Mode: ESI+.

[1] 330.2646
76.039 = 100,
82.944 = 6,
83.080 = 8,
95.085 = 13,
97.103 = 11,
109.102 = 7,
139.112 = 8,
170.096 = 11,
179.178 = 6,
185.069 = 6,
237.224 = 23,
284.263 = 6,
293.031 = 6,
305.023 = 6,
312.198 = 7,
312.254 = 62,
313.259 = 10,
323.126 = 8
Main product ions: 312.254 C18H34NO3+, 97.103 C7H13+, 95.085 C7H11+, 76.039 C2H6NO2+. Ion formula C18H36NO4+; adduct and structure open. Estimated probability 1.00. RT 3.8 min.
Possible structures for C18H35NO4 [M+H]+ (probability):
- 3-hydroxyhexadecanoyl glycine, CCCCCCCCCCCCCC(O)CC(=O)NCC(=O)O 0.14
- not listed 0.86

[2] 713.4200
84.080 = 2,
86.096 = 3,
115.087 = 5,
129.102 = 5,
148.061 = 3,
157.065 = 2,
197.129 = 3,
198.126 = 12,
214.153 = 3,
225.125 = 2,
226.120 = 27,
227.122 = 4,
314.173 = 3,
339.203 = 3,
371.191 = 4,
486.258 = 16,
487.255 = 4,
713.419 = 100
C32H57N8O10+; most likely C32H56N8O10 as [M+H]+. No structure assigned. Estimated probability 0.96. RT 2.3 min.

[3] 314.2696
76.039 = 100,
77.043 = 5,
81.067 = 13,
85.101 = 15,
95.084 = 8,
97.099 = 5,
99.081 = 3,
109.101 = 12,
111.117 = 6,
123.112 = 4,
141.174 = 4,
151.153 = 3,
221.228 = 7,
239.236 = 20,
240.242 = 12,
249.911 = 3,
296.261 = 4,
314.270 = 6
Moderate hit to N-palmitoylglycine, C(CCCCC)CCCCCCCCCC(=O)NCC(=O)O; C18H35NO3 as [M+H]+. The formula is firmer than the structure. The spectrum does not place double bonds or branches. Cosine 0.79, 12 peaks. RT 5.9 min.

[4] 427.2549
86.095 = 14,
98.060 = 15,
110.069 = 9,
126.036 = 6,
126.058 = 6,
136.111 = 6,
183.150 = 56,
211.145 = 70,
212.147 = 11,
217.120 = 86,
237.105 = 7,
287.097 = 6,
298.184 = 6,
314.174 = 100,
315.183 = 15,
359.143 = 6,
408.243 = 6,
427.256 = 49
C20H35N4O6+; most likely C20H34N4O6 as [M+H]+. No structure assigned. Class: Polypeptides. Estimated probability 0.94. RT 1.4 min.
Possible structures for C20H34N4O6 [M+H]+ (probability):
- CC(C)CC(N)C(=O)N1CCCC1C(=O)N1CCCC1C(=O)NC(C(=O)O)C(C)O (in silico) 0.12
- CCC(C)C(N)C(=O)N1CCCC1C(=O)N1CCCC1C(=O)NC(C(=O)O)C(C)O (in silico) 0.08
- not listed 0.80

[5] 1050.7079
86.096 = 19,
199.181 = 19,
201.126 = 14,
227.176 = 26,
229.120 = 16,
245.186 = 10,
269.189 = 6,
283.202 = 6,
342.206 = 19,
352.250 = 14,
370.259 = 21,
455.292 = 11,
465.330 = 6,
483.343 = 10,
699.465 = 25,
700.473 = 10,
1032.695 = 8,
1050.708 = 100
C54H96N7O13+; most likely C54H95N7O13 as [M+H]+. No structure assigned. Estimated probability 0.89. RT 7.4 min.

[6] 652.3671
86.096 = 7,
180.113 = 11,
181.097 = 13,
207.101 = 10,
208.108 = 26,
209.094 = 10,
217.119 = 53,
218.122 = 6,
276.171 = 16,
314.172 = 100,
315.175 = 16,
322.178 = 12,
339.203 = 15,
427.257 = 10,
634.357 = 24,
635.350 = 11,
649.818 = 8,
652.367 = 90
C30H50N7O9+; most likely C30H49N7O9 as [M+H]+. No structure assigned. Estimated probability 0.96. RT 2.3 min.
Possible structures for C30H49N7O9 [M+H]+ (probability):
- CC(C)CC(NC(=O)C1CCCN1C(=O)C(N)CCC(N)=O)C(=O)N1CCCC1C(=O)N1CCCC1C(=O)NC(C(=O)O)C(C)O (in silico) 0.16
- not listed 0.84

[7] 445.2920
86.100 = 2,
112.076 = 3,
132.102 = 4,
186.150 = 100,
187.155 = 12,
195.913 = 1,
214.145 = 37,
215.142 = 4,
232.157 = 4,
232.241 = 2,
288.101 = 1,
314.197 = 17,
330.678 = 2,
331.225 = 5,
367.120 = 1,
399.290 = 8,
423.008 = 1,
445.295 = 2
Fragments: 314.197 C16H28NO5+, 214.145 C11H20NO3+, 186.150 C10H20NO2+, 132.102 C6H14NO2+. C22H41N2O7+; most likely C22H40N2O7 as [M+H]+. No structure assigned. Estimated probability 0.98. RT 4.1 min.
Possible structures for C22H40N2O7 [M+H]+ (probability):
- Subenniatin A, CC(C)C(O)C(=O)N(C)C(C(=O)OC(C(=O)N(C)C(C(=O)O)C(C)C)C(C)C)C(C)C 0.06
- CC(C)CC(O)C(=O)NC(C(=O)OC(C(=O)NC(CC(C)C)C(=O)O)C(C)C)C(C)C 0.05
- not listed 0.89

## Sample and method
Study organism: Escherichia coli
MS platform: maXis 4G
Preparation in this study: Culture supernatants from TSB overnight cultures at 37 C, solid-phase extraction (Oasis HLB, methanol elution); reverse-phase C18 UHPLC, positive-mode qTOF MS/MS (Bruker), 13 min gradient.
Extract: solid-phase extraction, methanol eluate
Medium: tryptic soy broth
Material: culture supernatant
Data set: AMG Bloom Attack
Repository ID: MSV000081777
